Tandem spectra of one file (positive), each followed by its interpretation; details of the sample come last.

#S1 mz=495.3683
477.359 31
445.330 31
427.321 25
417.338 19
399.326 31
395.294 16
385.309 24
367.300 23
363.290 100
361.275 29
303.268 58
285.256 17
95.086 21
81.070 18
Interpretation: C29H51O6+; most likely C29H50O6 as [M+H]+. No structure assigned. Estimated probability 0.95. Eluted at 11.9 min.
Peak formulas, by exact mass: 81.070: C6H9+; 95.086: C7H11+; 303.268: C21H35O+; 361.275: C23H37O3+; 363.290: C23H39O3+; 367.300: C26H39O+; 385.309: C26H41O2+; 395.294: C27H39O2+; 399.326: C27H43O2+ loss of C2H8O4; 427.321: C28H43O3+ loss of CH8O3; 445.330: C28H45O4+ loss of CH6O2

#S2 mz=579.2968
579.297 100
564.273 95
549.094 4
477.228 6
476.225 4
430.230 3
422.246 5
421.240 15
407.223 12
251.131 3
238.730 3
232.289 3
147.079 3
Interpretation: C35H39N4O4+; most likely C35H38N4O4 as [M+H]+. No structure assigned. Estimated probability 0.92. Eluted at 12.4 min.
Peak formulas, by exact mass: 407.223: C27H27N4+; 477.228: C30H29N4O2+; 564.273: C34H36N4O4+•; 579.297: precursor
Ranked candidates for C35H38N4O4 [M+H]+: CCC1=C(C)C2=NC1=CC1=C(C)C3=C(O)CC(=C4NC(=C(C)C5=NC(=C2)C(C(C)=O)=C5C)C(C)C4CCC(=O)OC)C3=N1 12%; CCC(O)=C1C2=NC(=C1C)C=C1NC(=C3CC(=O)C4=C(C)C(=CC5=NC(=C2)C(C)=C5CC)N=C34)C(CCC(=O)OC)C1C 6%; none of these 82%

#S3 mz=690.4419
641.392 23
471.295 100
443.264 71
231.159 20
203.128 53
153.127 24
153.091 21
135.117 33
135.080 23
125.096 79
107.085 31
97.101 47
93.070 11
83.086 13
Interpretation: C35H64NO12+; most likely C35H60O12 as [M+NH4]+. No structure assigned. Estimated probability 0.96. Eluted at 11.1 min.
Peak formulas, by exact mass: 83.086: C6H11+; 93.070: C7H9+; 97.101: C7H13+; 107.085: C8H11+; 125.096: C8H13O+; 135.080: C9H11O+; 135.117: C10H15+; 153.091: C9H13O2+; 153.127: C10H17O+; 203.128: C10H19O4+; 231.159: C12H23O4+; 443.264: C23H39O8+; 471.295: C25H43O8+

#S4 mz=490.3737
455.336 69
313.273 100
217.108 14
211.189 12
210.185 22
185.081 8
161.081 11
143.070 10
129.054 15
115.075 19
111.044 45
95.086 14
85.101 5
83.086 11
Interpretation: The ion is C26H52NO7+. Estimated probability 1.00. Eluted at 11.5 min.
Peak formulas, by exact mass: 83.086: C6H11+; 85.101: C6H13+; 95.086: C7H11+; 111.044: C6H7O2+; 115.075: C6H11O2+; 129.054: C6H9O3+; 143.070: C7H11O3+; 161.081: C7H13O4+; 185.081: C9H13O4+; 210.185: C13H24NO+; 217.108: C10H17O5+; 313.273: C19H37O3+; 455.336: C26H47O6+ loss of H2O + NH3

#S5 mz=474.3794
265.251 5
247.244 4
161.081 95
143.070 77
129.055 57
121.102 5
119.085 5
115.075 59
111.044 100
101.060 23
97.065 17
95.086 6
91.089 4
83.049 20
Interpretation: The ion is C26H52NO6+. Likely class: Fatty Acyls. Estimated probability 0.96. Eluted at 11.7 min.
Peak formulas, by exact mass: 83.049: C5H7O+; 95.086: C7H11+; 97.065: C6H9O+; 101.060: C5H9O2+; 111.044: C6H7O2+; 115.075: C6H11O2+; 119.085: C9H11+; 121.102: C9H13+; 129.055: C6H9O3+; 143.070: C7H11O3+; 161.081: C7H13O4+

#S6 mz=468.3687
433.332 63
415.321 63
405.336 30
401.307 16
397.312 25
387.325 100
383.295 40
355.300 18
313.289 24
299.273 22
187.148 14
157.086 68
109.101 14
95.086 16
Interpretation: C27H50NO5+; most likely C27H46O5 as [M+NH4]+. No structure assigned. Estimated probability 0.98. Eluted at 11.2 min.
Peak formulas, by exact mass: 95.086: C7H11+; 109.101: C8H13+; 157.086: C8H13O3+; 187.148: C14H19+; 355.300: C25H39O+; 383.295: C26H39O2+ loss of CH11NO3; 387.325: C26H43O2+ loss of CH7NO3; 405.336: C26H45O3+ loss of CH5NO2; 415.321: C27H43O3+ loss of 2 H2O + NH3; 433.332: C27H45O4+ loss of H2O + NH3

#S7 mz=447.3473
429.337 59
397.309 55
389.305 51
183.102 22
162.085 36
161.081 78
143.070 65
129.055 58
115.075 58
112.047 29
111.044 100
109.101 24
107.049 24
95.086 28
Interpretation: The ion is best explained as C28H47O4+. Eluted at 11.4 min.
Peak formulas, by exact mass: 95.086: C7H11+; 107.049: C7H7O+; 109.101: C8H13+; 111.044: C6H7O2+; 115.075: C6H11O2+; 129.055: C6H9O3+; 143.070: C7H11O3+; 161.081: C7H13O4+; 183.102: C10H15O3+; 389.305: C25H41O3+ loss of C3H6O; 397.309: C27H41O2+ loss of CH6O2; 429.337: C28H45O3+ loss of H2O

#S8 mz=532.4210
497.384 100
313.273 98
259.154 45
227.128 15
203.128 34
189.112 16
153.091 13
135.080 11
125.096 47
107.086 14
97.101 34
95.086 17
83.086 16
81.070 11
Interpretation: The ion is C29H58NO7+. Estimated probability 1.00. Eluted at 11.9 min.
Peak formulas, by exact mass: 81.070: C6H9+; 83.086: C6H11+; 95.086: C7H11+; 97.101: C7H13+; 107.086: C8H11+; 125.096: C8H13O+; 135.080: C9H11O+; 153.091: C9H13O2+; 189.112: C9H17O4+; 203.128: C10H19O4+; 227.128: C12H19O4+; 259.154: C13H23O5+; 313.273: C19H37O3+; 497.384: C29H53O6+ loss of H2O + NH3

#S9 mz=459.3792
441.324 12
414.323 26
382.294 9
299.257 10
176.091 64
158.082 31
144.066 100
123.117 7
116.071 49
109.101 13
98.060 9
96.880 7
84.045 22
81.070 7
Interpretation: C25H51N2O5+; most likely C25H47NO5 as [M+NH4]+. No structure assigned. Estimated probability 0.95. Eluted at 11.3 min.
Peak formulas, by exact mass: 81.070: C6H9+; 84.045: C4H6NO+; 98.060: C5H8NO+; 109.101: C8H13+; 116.071: C5H10NO2+; 123.117: C9H15+; 144.066: C6H10NO3+; 158.082: C7H12NO3+; 176.091: C7H14NO4+; 382.294: C22H40NO4+ loss of C3H11NO

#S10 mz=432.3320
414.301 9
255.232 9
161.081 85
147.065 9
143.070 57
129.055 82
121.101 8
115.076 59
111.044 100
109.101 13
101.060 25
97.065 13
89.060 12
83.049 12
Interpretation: C23H46NO6+; most likely C23H42O6 as [M+NH4]+. No structure assigned. Estimated probability 0.99. Eluted at 11.2 min.
Peak formulas, by exact mass: 83.049: C5H7O+; 97.065: C6H9O+; 101.060: C5H9O2+; 109.101: C8H13+; 111.044: C6H7O2+; 115.076: C6H11O2+; 121.101: C9H13+; 129.055: C6H9O3+; 143.070: C7H11O3+; 147.065: C6H11O4+; 161.081: C7H13O4+; 255.232: C16H31O2+

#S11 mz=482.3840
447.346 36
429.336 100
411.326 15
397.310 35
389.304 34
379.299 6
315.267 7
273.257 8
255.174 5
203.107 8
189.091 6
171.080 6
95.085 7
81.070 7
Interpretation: C28H52NO5+; most likely C28H48O5 as [M+NH4]+. No structure assigned. Estimated probability 0.98. Eluted at 11.4 min.
Peak formulas, by exact mass: 81.070: C6H9+; 95.085: C7H11+; 171.080: C12H11O+; 189.091: C12H13O2+; 203.107: C13H15O2+; 255.174: C18H23O+; 273.257: C20H33+; 379.299: C27H39O+; 389.304: C25H41O3+ loss of C3H11NO2; 397.310: C27H41O2+ loss of CH11NO3; 411.326: C28H43O2+ loss of H9NO3; 429.336: C28H45O3+ loss of 2 H2O + NH3; 447.346: C28H47O4+ loss of H2O + NH3

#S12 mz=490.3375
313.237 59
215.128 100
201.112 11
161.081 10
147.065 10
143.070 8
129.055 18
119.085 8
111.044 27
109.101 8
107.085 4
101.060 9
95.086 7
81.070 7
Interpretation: C25H48NO8+; most likely C25H44O8 as [M+NH4]+. No structure assigned. Estimated probability 0.97. Eluted at 11.0 min.
Peak formulas, by exact mass: 81.070: C6H9+; 95.086: C7H11+; 101.060: C5H9O2+; 107.085: C8H11+; 109.101: C8H13+; 111.044: C6H7O2+; 119.085: C9H11+; 129.055: C6H9O3+; 143.070: C7H11O3+; 147.065: C6H11O4+; 161.081: C7H13O4+; 201.112: C10H17O4+; 215.128: C11H19O4+; 313.237: C18H33O4+

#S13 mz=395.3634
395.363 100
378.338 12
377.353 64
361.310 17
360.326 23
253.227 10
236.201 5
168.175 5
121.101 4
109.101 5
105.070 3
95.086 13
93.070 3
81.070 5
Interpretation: The ion is C24H47N2O2+. Estimated probability 0.99. Eluted at 12.5 min.
Peak formulas, by exact mass: 81.070: C6H9+; 93.070: C7H9+; 95.086: C7H11+; 105.070: C8H9+; 109.101: C8H13+; 121.101: C9H13+; 168.175: C11H22N+; 236.201: C15H26NO+; 253.227: C15H29N2O+; 360.326: C24H42NO+ loss of H2O + NH3; 377.353: C24H45N2O+ loss of H2O; 378.338: C24H44NO2+ loss of NH3; 395.363: precursor

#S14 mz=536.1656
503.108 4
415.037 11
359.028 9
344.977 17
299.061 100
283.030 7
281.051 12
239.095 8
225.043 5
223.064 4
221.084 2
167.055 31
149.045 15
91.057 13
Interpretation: No annotation. Eluted at 12.0 min.

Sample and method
Source given for the study: environmental samples
Acquired on: Q Exactive
Run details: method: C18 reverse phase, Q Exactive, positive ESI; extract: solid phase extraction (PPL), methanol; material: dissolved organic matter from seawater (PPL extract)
Project: Lab ETNP 2017 and 2018
Tags: DOM, marine metabolomes
